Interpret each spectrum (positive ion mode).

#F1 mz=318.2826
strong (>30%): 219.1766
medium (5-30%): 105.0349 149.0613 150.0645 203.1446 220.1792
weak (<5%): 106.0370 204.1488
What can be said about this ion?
Ion formula C21H36NO+; adduct and structure open. (p = 1.00). RT 328 s.
Peak formulas, by exact mass: 219.1766 C15H23O+ | 203.1446 C14H19O+ | 105.0349 C7H5O+

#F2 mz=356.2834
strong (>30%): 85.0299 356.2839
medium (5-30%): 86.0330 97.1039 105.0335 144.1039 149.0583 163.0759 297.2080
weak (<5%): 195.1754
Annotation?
Ion C20H38NO4+, likely [M+H]+ of C20H37NO4; structure open. Likely class: Fatty Acyls. (p = 0.90). RT 340 s.
Peak formulas, by exact mass: 356.2839 C20H38NO4+ precursor | 297.2080 C17H29O4+ | 195.1754 C13H23O+ | 163.0759 C10H11O2+ | 144.1039 C7H14NO2+ | 105.0335 C7H5O+ | 85.0299 C4H5O2+

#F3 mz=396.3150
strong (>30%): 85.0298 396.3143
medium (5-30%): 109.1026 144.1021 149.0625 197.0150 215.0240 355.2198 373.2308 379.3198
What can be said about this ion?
Ion formula C23H42NO4+; adduct and structure open. Likely class: Fatty Acyls. (p = 0.99). RT 374 s.
Peak formulas, by exact mass: 396.3143 C23H42NO4+ precursor | 144.1021 C7H14NO2+ | 109.1026 C8H13+ | 85.0298 C4H5O2+

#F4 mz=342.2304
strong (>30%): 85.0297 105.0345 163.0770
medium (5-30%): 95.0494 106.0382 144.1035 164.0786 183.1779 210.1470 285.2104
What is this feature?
acylcarnitine; CAR 11:2;O; C18H31NO5; [M+H]+. RT 344 s.
Peak formulas, by exact mass: 285.2104 C16H29O4+ | 163.0770 C10H11O2+ | 144.1035 C7H14NO2+ | 105.0345 C7H5O+ | 95.0494 C6H7O+ | 85.0297 C4H5O2+

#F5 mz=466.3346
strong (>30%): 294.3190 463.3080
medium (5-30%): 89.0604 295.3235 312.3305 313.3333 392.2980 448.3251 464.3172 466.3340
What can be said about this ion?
Ion C23H49NO6P+, likely [M+H]+ of C23H48NO6P; structure open. (p = 0.94). RT 438 s.
Peak formulas, by exact mass: 466.3340 C23H49NO6P+ precursor | 448.3251 C23H47NO5P+ | 312.3305 C20H42NO+ | 294.3190 C20H40N+
Possible structures for C23H48NO6P [M+H]+ (probability): 0.09 CCCCCCCCC=CCCCCCCCCNCCOP(=O)(O)OCC(O)CO (in silico) | 0.91 none of these

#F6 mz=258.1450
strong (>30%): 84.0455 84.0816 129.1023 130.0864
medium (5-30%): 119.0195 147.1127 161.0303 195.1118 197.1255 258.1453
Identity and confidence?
Ion formula C11H20N3O4+; adduct and structure open. Likely class: Carboxylic acids and derivatives. (p = 1.00). RT 16 s.
Peak formulas, by exact mass: 258.1453 C11H20N3O4+ precursor | 195.1118 C10H15N2O2+ | 147.1127 C6H15N2O2+ | 130.0864 C6H12NO2+ | 129.1023 C6H13N2O+ | 84.0816 C5H10N+ | 84.0455 C4H6NO+

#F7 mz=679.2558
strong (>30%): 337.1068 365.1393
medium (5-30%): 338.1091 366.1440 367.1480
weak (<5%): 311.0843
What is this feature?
No confident match or formula. RT 235 s.

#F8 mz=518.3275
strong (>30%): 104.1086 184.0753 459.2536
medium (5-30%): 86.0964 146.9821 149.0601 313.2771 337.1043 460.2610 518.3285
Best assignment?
Ion formula C24H50NNaO7P+; adduct and structure open. Likely class: Glycerophospholipids. (p = 0.97). RT 392 s.
Peak formulas, by exact mass: 518.3285 C24H50NNaO7P+ precursor | 459.2536 C21H41NaO7P+ | 313.2771 C19H37O3+ | 149.0601 C9H9O2+ | 146.9821 C2H5NaO4P+ | 104.1086 C5H14NO+ | 86.0964 C5H12N+

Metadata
Species: Homo sapiens
Mass spectrometer: maXis
Preparation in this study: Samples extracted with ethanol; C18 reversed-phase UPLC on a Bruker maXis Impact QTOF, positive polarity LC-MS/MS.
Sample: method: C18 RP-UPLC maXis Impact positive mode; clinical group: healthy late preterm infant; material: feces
